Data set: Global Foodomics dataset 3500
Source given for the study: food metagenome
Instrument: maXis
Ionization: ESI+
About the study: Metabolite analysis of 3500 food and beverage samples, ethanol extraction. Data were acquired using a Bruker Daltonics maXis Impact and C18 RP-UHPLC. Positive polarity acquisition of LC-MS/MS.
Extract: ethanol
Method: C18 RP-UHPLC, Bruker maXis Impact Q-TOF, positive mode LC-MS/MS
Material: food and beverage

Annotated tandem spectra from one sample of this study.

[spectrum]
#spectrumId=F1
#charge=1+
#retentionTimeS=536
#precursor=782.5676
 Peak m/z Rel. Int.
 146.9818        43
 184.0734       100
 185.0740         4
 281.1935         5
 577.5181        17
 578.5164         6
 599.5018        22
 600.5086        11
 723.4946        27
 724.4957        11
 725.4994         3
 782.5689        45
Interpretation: Composition C42H82NNaO8P+; not identified further. Class: Glycerophospholipids.

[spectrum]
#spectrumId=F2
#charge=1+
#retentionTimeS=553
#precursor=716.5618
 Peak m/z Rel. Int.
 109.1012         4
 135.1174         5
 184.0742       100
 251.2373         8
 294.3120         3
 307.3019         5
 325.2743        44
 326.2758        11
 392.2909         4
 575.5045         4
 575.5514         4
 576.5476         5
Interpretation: Lipid: PC O-32:2 (C40H78NO7P, [M+H]+).

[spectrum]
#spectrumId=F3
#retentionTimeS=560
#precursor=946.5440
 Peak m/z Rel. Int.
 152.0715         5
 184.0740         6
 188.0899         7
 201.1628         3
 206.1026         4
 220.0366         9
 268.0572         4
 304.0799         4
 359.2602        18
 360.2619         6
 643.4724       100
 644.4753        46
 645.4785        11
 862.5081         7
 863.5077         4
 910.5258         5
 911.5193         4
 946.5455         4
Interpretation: No annotation.

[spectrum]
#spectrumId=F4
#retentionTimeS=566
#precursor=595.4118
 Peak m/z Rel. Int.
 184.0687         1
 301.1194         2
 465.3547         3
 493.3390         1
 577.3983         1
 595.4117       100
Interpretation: Not annotated.

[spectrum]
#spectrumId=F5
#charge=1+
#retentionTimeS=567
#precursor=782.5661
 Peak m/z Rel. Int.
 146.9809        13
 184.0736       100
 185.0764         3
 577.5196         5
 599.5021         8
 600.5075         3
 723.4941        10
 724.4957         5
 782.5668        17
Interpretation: Composition C42H82NNaO8P+; not identified further. Class: Glycerophospholipids.

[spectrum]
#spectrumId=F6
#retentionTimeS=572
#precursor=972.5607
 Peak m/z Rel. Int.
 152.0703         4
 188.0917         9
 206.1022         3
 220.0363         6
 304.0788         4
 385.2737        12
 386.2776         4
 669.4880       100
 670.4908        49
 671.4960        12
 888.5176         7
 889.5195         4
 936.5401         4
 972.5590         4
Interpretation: Unknown.

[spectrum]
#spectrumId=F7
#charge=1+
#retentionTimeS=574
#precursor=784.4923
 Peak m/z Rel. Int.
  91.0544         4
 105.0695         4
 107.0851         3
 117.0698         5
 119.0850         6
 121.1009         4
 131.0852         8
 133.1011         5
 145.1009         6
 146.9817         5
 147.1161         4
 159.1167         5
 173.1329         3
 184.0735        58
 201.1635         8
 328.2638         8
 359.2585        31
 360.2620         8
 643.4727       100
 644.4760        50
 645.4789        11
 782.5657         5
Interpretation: Composition C45H71NO8P+; not identified further. Class: Glycerophospholipids.

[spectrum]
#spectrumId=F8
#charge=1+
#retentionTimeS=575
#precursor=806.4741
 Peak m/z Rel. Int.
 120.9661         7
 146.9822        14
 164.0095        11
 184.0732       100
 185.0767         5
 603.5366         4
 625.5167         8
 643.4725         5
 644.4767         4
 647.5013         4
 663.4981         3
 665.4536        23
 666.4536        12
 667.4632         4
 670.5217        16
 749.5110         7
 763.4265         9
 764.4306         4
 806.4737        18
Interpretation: Composition C45H70NNaO8P+; not identified further. Class: Glycerophospholipids.
